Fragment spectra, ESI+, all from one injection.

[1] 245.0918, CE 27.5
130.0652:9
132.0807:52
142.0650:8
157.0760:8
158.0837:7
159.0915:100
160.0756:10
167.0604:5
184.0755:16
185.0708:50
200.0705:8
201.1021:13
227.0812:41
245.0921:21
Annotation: The ion is C13H13N2O3+.
Candidates for C13H12N2O3 [M+H]+, with the chance of each: O=C(O)CC(=O)NC=Cc1c[nH]c2ccccc12 (in silico) 10% | 4-(1H-indol-3-yl)-2-oxopyrrolidine-3-carboxylic acid, O=C(O)C1C(=O)NCC1c1c[nH]c2ccccc12 8% | none of these 82%

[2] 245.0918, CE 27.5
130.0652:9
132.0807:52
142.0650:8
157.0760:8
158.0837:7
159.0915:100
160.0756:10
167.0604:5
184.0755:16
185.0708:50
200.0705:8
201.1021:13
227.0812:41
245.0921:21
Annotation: Fragments: 227.0812 C13H11N2O2+, 185.0708 C11H9N2O+, 159.0915 C10H11N2+, 132.0807 C9H10N+. The ion is C13H13N2O3+.
Candidates for C13H12N2O3 [M+H]+, with the chance of each: O=C(O)CC(=O)NC=Cc1c[nH]c2ccccc12 (in silico) 10% | 4-(1H-indol-3-yl)-2-oxopyrrolidine-3-carboxylic acid, O=C(O)C1C(=O)NCC1c1c[nH]c2ccccc12 8% | none of these 82%

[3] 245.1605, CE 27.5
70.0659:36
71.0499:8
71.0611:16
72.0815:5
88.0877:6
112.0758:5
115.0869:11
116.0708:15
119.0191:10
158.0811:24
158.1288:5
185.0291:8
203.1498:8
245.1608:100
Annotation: Main product ions: 158.0811 C7H12NO3+, 116.0708 C5H10NO2+, 71.0611 C3H7N2+, 70.0659 C4H8N+. Ion C10H21N4O3+, likely [M+H]+ of C10H20N4O3; structure open. Likely class: Carboxylic acids and derivatives.
Candidates for C10H20N4O3 [M+H]+, with the chance of each: CC(=O)NC(CCCNC(=N)N(C)C)C(=O)O (in silico) 10% | CN=C(NC)NCCCC(NC(C)=O)C(=O)O (in silico) 4% | none of these 86%

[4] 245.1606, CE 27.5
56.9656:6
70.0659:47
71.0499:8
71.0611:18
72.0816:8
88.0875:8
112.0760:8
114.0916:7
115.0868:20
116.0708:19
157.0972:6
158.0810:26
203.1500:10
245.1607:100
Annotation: Fragment formulas: 158.0810 C7H12NO3+, 116.0708 C5H10NO2+, 115.0868 C5H11N2O+, 70.0659 C4H8N+. Ion C10H21N4O3+, likely [M+H]+ of C10H20N4O3; structure open. Likely class: Carboxylic acids and derivatives.
Candidates for C10H20N4O3 [M+H]+, with the chance of each: CN=C(NC)NCCCC(NC(C)=O)C(=O)O (in silico) 22% | none of these 78%

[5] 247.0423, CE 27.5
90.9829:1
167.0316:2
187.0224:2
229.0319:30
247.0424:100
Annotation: Peaks explained: 229.0319 C7H10NaO7+, 167.0316 C6H8NaO4+. Ion C7H12NaO8+, likely [M+Na]+ of C7H12O8; structure open.
Candidates for C7H12O8 [M+Na]+, with the chance of each: 2,3,4,5-tetrahydroxy-6-methoxy-6-oxohexanoic acid, COC(=O)C(O)C(O)C(O)C(O)C(=O)O (in silico) 6% | 3,4,5,6-tetrahydroxy-3-methoxyoxane-2-carboxylic acid, COC1(O)C(C(=O)O)OC(O)C(O)C1O 5% | none of these 89%

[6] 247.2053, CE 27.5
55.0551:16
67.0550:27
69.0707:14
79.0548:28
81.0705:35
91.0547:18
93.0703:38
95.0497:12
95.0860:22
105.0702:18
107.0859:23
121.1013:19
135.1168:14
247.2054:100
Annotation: The ion is C17H27O+.

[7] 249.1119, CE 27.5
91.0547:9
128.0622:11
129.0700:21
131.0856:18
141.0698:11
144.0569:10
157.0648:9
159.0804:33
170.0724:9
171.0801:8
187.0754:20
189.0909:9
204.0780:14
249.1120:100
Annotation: Peaks explained: 187.0754 C12H11O2+, 159.0804 C11H11O+, 129.0700 C10H9+. The ion is C14H17O4+.

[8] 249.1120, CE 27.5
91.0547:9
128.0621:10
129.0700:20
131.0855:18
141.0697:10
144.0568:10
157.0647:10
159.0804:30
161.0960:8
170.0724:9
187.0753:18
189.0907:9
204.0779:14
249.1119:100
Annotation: Assigned ions: 187.0753 C12H11O2+, 159.0804 C11H11O+, 157.0647 C11H9O+, 141.0697 C11H9+, 131.0855 C10H11+, 129.0700 C10H9+. The ion is C14H17O4+.

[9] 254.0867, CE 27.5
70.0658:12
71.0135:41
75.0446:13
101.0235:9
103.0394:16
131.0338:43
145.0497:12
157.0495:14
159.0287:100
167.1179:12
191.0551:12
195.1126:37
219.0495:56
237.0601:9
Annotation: Fragment formulas: 219.0495 C8H11O7+, 159.0287 C6H7O5+, 131.0338 C5H7O4+, 71.0135 C3H3O2+. Ion C8H16NO8+, likely [M+NH4]+ of C8H12O8; structure open.
Candidates for C8H12O8 [M+NH4]+, with the chance of each: COC(=O)C(O)C(O)(CC(=O)O)C(=O)OC 11% | COC(=O)C1OC(O)C(O)OC1C(=O)OC (in silico) 4% | none of these 85%

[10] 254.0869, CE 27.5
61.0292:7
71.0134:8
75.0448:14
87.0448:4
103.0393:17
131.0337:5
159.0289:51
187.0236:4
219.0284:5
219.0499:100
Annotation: Ion C8H16NO8+, likely [M+NH4]+ of C8H12O8; structure open.
Candidates for C8H12O8 [M+NH4]+, with the chance of each: COC(=O)C(O)C(O)(C(=O)OC)C(=O)OC (in silico) 13% | COC(=O)C(O)C(O)(CC(=O)O)C(=O)OC 9% | none of these 78%

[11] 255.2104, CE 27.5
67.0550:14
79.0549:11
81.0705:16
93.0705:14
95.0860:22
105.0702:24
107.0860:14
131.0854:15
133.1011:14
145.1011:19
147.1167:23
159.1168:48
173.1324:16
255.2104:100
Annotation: Assigned ions: 159.1168 C12H15+, 105.0702 C8H9+. The ion is C19H27+.

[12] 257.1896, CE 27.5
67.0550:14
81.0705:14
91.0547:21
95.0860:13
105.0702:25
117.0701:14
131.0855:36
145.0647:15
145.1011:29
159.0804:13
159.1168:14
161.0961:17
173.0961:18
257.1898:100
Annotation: Fragment formulas: 145.1011 C11H13+, 131.0855 C10H11+, 105.0702 C8H9+. The ion is C18H25O+.

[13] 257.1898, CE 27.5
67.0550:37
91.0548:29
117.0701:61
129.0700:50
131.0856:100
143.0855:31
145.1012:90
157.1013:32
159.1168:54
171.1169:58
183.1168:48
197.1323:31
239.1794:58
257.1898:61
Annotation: Fragments: 171.1169 C13H15+, 145.1012 C11H13+, 131.0856 C10H11+, 117.0701 C9H9+. The ion is C18H25O+.

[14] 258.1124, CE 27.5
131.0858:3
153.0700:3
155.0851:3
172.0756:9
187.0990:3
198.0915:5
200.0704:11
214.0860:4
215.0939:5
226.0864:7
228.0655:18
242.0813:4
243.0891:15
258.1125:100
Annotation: Fragments: 228.0655 C13H10NO3+, 200.0704 C12H10NO2+, 172.0756 C11H10NO+. Ion C15H16NO3+, likely [M+H]+ of C15H15NO3; structure open.
Candidates for C15H15NO3 [M+H]+, with the chance of each: COC1=C(C)C(=O)C(C)=C(Cc2cccnc2)C1=O 11% | none of these 89%

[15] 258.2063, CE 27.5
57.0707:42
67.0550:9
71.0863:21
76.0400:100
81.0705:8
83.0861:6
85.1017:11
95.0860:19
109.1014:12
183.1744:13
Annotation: Peaks explained: 95.0860 C7H11+, 76.0400 C2H6NO2+, 71.0863 C5H11+, 57.0707 C4H9+. [M+H]+ of C14H27NO3: N-Lauroylglycine, CCCCCCCCCCCC(=O)NCC(=O)O, or an isomer much like it. Likely class: Carboxylic acids and derivatives.
Candidates for C14H27NO3 [M+H]+, with the chance of each: N-Lauroylglycine, CCCCCCCCCCCC(=O)NCC(=O)O 92% | none of these 8%

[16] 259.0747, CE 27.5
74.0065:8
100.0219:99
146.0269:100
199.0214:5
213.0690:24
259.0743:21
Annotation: Peaks explained: 213.0690 C9H13N2O2S+, 146.0269 C5H8NO2S+, 100.0219 C4H6NS+, 74.0065 C2H4NS+. The ion is C10H15N2O4S+. Likely class: Carboxylic acids and derivatives.

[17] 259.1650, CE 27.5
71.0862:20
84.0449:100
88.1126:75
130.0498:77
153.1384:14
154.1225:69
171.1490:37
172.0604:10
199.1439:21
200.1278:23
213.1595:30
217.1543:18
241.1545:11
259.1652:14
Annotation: Fragment formulas: 130.0498 C5H8NO3+, 88.1126 C5H14N+, 84.0449 C4H6NO+. Ion C12H23N2O4+, likely [M+H]+ of C12H22N2O4; structure open. Likely class: Carboxylic acids and derivatives.
Candidates for C12H22N2O4 [M+H]+, with the chance of each: CCCCCNC(=O)CCC(NC(C)=O)C(=O)O (in silico) 9% | CC(=O)NC(CCC(=O)NCCC(C)C)C(=O)O (in silico) 4% | none of these 87%

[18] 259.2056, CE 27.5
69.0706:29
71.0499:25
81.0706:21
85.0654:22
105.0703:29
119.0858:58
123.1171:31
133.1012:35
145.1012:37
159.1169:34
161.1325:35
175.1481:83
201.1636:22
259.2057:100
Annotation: Assigned ions: 175.1481 C13H19+, 119.0858 C9H11+. The ion is C18H27O+. Likely class: Prenol lipids.

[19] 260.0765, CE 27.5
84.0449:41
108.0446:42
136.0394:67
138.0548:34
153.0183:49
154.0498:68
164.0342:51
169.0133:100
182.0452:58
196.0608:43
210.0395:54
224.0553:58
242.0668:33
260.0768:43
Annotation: Assigned ions: 169.0133 C7H5O5+, 154.0498 C7H8NO3+. The ion is C10H14NO7+.

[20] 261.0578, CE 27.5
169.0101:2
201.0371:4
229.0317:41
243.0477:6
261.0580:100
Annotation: Assigned ions: 243.0477 C8H12NaO7+, 229.0317 C7H10NaO7+. Ion C8H14NaO8+, likely [M+Na]+ of C8H14O8; structure open.

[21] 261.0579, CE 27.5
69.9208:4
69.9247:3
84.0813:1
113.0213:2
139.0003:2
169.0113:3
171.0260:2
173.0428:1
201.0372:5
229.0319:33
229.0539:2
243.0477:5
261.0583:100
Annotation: Assigned ions: 243.0477 C8H12NaO7+, 229.0319 C7H10NaO7+, 201.0372 C6H10NaO6+, 169.0113 C5H6NaO5+. Ion C8H14NaO8+, likely [M+Na]+ of C8H14O8; structure open.

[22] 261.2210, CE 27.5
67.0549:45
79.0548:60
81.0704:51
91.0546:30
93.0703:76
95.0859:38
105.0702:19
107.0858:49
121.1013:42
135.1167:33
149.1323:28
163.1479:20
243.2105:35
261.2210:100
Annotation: Assigned ions: 121.1013 C9H13+, 107.0858 C8H11+, 93.0703 C7H9+, 81.0704 C6H9+, 79.0548 C6H7+, 67.0549 C5H7+. The ion is C18H29O+.

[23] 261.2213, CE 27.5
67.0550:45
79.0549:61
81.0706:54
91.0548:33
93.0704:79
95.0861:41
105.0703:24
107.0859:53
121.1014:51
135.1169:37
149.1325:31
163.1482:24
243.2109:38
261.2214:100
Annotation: Fragments: 93.0704 C7H9+, 79.0549 C6H7+. The ion is C18H29O+.

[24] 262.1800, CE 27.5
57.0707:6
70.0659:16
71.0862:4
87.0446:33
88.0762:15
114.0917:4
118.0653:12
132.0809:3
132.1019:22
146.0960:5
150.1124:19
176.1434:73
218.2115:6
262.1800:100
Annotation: Fragment formulas: 176.1434 C12H18N+, 132.1019 C6H14NO2+, 87.0446 C4H7O2+. The ion is C16H24NO2+.

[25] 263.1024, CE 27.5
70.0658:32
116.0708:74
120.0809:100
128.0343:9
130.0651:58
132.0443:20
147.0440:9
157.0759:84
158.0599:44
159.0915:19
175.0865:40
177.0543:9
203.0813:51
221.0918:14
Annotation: Main product ions: 157.0759 C10H9N2+, 120.0809 C8H10N+, 116.0708 C5H10NO2+. The ion is C13H15N2O4+.
Candidates for C13H14N2O4 [M+H]+, with the chance of each: CC(=O)N1C(C(=O)O)CC2(O)c3ccccc3NC12 16% | none of these 84%

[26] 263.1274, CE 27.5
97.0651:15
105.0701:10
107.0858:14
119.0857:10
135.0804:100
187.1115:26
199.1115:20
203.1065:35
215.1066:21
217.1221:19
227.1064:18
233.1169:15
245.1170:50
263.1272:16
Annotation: Assigned ions: 245.1170 C15H17O3+, 203.1065 C13H15O2+, 135.0804 C9H11O+. The ion is C15H19O4+.

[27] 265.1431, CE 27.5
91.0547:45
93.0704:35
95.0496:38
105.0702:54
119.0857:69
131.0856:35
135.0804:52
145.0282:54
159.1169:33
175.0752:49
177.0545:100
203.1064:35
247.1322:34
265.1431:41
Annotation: Fragments: 177.0545 C10H9O3+, 145.0282 C9H5O2+, 119.0857 C9H11+, 105.0702 C8H9+. Formula C15H20O4 ([M+H]+), rings plus double bonds: 6. No structure assigned.

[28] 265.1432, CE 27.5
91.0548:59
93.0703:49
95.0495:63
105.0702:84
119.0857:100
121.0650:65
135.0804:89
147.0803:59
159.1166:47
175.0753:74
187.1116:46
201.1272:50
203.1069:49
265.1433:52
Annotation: Main product ions: 135.0804 C9H11O+, 119.0857 C9H11+. Formula only (level 4): C15H20O4, [M+H]+.

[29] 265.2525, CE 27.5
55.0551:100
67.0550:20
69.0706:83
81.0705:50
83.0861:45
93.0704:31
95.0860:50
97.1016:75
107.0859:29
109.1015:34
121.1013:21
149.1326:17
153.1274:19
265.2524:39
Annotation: Fragments: 69.0706 C5H9+, 55.0551 C4H7+. Ion C18H33O+, likely [M+H-H2O]+ of C18H34O2; structure open. Likely class: Fatty Acyls.

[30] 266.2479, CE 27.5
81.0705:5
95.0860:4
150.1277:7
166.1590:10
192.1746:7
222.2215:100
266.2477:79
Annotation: Fragment formulas: 222.2215 C15H28N+, 192.1746 C13H22N+, 166.1590 C11H20N+, 150.1277 C10H16N+. The ion is C17H32NO+.

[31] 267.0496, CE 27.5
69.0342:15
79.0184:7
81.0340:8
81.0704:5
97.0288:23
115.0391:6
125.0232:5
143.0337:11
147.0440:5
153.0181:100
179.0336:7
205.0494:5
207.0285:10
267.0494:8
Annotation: Fragments: 153.0181 C7H5O4+, 97.0288 C5H5O2+. The ion is C12H11O7+.

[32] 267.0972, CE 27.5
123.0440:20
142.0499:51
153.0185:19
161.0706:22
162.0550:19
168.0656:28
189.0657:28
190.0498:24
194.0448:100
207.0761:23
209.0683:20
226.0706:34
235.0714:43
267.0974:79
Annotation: Assigned ions: 235.0714 C11H11N2O4+, 226.0706 C10H12NO5+, 194.0448 C9H8NO4+, 142.0499 C6H8NO3+. The ion is C12H15N2O5+.

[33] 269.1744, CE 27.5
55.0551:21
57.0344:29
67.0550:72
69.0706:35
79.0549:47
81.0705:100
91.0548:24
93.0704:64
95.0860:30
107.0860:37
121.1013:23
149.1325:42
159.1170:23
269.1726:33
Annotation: Peaks explained: 149.1325 C11H17+, 107.0860 C8H11+, 93.0704 C7H9+, 81.0705 C6H9+, 79.0549 C6H7+, 67.0550 C5H7+. The ion is C15H25O4+.
